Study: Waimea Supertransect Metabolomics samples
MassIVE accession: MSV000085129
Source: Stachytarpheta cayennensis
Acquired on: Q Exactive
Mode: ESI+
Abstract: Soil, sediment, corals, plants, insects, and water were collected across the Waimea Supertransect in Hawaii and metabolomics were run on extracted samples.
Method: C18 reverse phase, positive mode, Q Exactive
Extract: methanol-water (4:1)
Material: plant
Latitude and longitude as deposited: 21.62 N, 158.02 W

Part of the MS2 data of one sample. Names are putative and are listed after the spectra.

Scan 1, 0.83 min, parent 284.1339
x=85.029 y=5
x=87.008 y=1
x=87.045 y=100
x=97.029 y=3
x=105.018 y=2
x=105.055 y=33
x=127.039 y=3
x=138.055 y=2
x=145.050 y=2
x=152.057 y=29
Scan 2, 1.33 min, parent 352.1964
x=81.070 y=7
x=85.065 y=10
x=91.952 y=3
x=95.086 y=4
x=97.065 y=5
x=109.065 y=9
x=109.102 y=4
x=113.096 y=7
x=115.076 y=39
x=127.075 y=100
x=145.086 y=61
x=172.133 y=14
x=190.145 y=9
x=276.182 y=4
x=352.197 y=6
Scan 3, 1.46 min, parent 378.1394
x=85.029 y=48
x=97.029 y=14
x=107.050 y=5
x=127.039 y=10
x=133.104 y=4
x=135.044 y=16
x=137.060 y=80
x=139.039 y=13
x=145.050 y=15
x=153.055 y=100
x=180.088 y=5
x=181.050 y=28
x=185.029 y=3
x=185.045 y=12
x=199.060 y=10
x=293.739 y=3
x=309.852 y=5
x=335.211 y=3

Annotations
1 (284.1339): C10H22NO8+; most likely C10H18O8 as [M+NH4]+. No structure assigned.
Fragment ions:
  m/z 85.029 C4H5O2+
  m/z 87.045 C4H7O2+
  m/z 105.055 C4H9O3+
2 (352.1964): Level 4: C15H30NO8+.
Fragment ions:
  m/z 81.070 C6H9+
  m/z 85.065 C5H9O+
  m/z 95.086 C7H11+
  m/z 97.065 C6H9O+
  m/z 109.065 C7H9O+
  m/z 113.096 C7H13O+
  m/z 115.076 C6H11O2+
  m/z 127.075 C7H11O2+
  m/z 145.086 C7H13O3+
  m/z 172.133 C9H18NO2+
  m/z 190.145 C9H20NO3+
  m/z 352.197 C15H30NO8+ precursor
3 (378.1394): C15H24NO10+; most likely C15H20O10 as [M+NH4]+. No structure assigned.
Fragment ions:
  m/z 85.029 C4H5O2+
  m/z 97.029 C5H5O2+
  m/z 107.050 C7H7O+
  m/z 127.039 C6H7O3+
  m/z 135.044 C8H7O2+
  m/z 137.060 C8H9O2+
  m/z 139.039 C7H7O3+
  m/z 145.050 C6H9O4+
  m/z 153.055 C8H9O3+
  m/z 180.088 C6H14NO5+
  m/z 181.050 C9H9O4+
  m/z 185.045 C8H9O5+
  m/z 199.060 C9H11O5+
